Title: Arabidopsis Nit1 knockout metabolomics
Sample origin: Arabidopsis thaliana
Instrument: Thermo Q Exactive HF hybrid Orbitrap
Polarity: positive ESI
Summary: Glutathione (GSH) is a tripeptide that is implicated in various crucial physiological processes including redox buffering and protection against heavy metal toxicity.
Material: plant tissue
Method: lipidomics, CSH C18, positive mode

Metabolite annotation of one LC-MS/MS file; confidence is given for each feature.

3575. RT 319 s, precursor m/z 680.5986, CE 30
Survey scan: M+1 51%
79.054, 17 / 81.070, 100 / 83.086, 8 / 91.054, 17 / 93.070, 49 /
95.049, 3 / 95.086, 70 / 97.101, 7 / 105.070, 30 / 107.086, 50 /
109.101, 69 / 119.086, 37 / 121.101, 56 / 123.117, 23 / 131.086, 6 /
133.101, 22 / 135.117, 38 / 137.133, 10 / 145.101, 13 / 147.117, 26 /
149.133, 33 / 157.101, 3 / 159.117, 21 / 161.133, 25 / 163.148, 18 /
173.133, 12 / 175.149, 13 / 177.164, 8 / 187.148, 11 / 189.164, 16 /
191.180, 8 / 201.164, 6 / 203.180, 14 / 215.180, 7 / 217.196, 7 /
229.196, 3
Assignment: Ion C45H78NO3+, likely [M+NH4]+ of C45H74O3; structure open. (p = 0.74)

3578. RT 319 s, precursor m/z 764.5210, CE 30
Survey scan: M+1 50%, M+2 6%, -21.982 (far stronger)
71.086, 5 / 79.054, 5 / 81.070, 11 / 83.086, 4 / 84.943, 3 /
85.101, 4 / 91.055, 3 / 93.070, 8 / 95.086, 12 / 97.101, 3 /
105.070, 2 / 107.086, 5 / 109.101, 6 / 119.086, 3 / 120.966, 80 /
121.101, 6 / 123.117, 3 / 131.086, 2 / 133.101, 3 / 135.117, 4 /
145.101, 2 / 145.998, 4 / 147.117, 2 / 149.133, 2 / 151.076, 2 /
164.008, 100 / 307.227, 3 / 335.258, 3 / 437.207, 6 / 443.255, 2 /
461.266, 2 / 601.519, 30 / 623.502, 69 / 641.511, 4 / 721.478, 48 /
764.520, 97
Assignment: Ion C41H76NNaO8P+, likely [M+Na]+ of C41H76NO8P; structure open. Likely class: Glycerophospholipids. (p = 0.97)

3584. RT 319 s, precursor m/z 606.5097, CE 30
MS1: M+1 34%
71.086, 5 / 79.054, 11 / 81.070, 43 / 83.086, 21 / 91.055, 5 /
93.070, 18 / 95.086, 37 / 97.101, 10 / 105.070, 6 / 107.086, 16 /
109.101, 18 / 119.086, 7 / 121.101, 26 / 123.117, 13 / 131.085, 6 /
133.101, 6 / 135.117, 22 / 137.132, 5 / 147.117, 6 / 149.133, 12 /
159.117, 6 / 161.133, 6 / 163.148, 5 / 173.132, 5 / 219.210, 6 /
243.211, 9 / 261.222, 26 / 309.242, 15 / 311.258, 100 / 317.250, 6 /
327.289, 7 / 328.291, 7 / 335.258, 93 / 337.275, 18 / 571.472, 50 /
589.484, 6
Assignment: Fragments are those of a diacylglycerol. Mass fits DG 16:1_18:3, C37H64O5, as [M+NH4]+.

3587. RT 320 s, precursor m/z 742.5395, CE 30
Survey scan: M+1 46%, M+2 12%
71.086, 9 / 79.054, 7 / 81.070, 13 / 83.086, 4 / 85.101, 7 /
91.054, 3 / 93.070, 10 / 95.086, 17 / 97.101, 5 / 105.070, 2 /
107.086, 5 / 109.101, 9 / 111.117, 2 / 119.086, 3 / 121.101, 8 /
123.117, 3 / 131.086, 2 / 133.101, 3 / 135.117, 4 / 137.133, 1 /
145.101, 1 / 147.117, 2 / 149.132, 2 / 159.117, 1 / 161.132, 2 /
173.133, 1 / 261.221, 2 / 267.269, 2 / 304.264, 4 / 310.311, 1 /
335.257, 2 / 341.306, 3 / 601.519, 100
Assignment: [M+H]+ of PE 36:3, C41H76NO8P (rule-based lipid annotation). Only the total of carbons and double bonds is known.

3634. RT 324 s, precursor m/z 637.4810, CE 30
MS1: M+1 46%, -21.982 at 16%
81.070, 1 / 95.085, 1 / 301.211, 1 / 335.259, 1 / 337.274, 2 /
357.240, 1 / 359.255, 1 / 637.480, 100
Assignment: Ion C39H66NaO5+, likely [M+Na]+ of C39H66O5; structure open. Likely class: Glycerolipids. (p = 0.96)
